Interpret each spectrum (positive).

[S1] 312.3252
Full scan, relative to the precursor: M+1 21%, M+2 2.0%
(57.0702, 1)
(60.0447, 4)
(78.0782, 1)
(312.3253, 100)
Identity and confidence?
Composition C20H42NO+; not identified further. Confidence 0.98. Observed at 13.3 min. Collision energy 27.5.
Structure candidates for C20H41NO [M+H]+, most likely first: N-octadecylacetamide, CCCCCCCCCCCCCCCCCCNC(C)=O 0.12; 2-octadecan-2-yloxazetidine, CCCCCCCCCCCCCCCCC(C)N1CCO1 0.04; not listed 0.84

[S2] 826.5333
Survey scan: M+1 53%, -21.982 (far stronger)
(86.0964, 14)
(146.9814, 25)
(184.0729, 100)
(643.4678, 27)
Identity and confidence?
Composition C46H78NNaO8P+; not identified further. Class: Glycerophospholipids. Another ion of the same compound would help confirm this. Confidence 0.92. Observed at 13.3 min. Collision energy 27.5.

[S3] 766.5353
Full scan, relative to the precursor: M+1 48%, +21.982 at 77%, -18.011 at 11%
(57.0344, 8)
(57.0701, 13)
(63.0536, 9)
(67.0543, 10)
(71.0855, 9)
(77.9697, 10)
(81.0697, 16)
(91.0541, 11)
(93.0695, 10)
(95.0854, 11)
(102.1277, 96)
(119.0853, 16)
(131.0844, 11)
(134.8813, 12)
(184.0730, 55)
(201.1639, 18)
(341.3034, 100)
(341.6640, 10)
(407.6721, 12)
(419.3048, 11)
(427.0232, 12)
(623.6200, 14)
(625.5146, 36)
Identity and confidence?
Composition C43H77NO8P+; not identified further. Class: Glycerophospholipids. Confidence 0.95. Observed at 13.4 min. Collision energy 27.5.

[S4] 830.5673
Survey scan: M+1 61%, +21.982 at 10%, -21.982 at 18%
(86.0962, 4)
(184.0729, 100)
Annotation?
Composition C48H81NO8P+; not identified further. Class: Glycerophospholipids. Confidence 0.97. Observed at 13.4 min. Collision energy 27.5.

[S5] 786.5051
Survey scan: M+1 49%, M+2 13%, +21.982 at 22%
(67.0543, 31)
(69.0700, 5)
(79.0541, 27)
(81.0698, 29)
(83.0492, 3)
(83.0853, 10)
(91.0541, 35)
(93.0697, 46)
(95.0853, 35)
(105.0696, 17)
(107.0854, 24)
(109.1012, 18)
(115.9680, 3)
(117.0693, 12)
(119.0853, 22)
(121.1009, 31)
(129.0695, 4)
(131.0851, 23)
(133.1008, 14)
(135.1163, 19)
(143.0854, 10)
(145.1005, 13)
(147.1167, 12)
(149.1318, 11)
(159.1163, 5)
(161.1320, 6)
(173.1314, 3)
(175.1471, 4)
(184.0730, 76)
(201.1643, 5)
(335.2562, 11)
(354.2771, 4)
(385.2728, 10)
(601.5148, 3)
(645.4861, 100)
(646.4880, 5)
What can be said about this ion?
Composition C45H73NO8P+; not identified further. Class: Glycerophospholipids. Confidence 1.00. Observed at 13.4 min. Collision energy 27.5.

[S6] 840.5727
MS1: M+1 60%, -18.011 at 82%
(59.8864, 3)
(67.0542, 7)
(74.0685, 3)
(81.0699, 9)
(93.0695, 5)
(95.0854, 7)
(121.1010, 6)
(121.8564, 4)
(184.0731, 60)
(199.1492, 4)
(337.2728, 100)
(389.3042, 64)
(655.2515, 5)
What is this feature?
Likely formula C46H82NO10P ([M+H]+, ion C46H83NO10P+). Confidence 0.95. Observed at 13.5 min. Collision energy 27.5.

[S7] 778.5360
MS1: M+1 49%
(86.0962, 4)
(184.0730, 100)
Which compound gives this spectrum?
Likely formula C44H76NO8P ([M+H]+, ion C44H77NO8P+). Class: Glycerophospholipids. Confidence 0.97. Observed at 13.5 min. Collision energy 27.5.

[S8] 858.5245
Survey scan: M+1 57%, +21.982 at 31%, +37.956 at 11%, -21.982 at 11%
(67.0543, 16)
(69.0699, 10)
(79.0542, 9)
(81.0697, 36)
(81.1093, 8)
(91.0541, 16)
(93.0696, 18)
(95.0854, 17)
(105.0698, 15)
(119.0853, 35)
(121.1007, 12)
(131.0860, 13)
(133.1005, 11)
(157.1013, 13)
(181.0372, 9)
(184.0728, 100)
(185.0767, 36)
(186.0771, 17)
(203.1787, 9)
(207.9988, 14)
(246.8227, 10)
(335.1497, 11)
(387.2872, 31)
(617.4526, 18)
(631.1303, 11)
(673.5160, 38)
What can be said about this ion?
[M+H]+ of PS 42:9, C48H76NO10P (rule-based lipid annotation). Observed at 13.5 min. Collision energy 27.5.

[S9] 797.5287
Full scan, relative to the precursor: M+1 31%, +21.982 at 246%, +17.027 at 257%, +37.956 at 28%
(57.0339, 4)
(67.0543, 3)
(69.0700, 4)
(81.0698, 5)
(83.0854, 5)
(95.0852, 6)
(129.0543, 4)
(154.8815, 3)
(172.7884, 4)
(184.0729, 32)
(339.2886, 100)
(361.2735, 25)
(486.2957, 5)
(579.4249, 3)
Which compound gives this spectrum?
Not annotated. Observed at 13.6 min. Collision energy 27.5.

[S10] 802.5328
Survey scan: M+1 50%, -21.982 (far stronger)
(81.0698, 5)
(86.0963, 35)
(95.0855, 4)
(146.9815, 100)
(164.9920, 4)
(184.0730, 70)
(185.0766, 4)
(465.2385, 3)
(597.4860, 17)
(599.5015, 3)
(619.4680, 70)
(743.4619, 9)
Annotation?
Likely formula C44H78NO8P ([M+Na]+, ion C44H78NNaO8P+). Confidence 0.93. Observed at 13.6 min. Collision energy 27.5.

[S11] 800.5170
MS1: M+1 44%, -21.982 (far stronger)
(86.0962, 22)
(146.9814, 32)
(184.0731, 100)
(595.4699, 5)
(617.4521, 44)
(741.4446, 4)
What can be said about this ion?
Composition C44H76NNaO8P+; not identified further. Class: Glycerophospholipids. Confidence 0.98. Observed at 13.6 min. Collision energy 27.5.

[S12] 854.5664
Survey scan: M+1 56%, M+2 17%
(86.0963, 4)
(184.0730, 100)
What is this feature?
[M+H]+ of PC 42:10, C50H80NO8P. Confidence 0.98. Observed at 13.6 min. Collision energy 27.5.

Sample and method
Acquired on: Thermo Q Exactive Orbitrap
This injection: run type: pooled QC; method: positive mode; sample source: Heart; chromatography: Reversed phase; Imtakt Cadenza CD-C18 (150 x 2.1mm, 3um); material: Heart
Title: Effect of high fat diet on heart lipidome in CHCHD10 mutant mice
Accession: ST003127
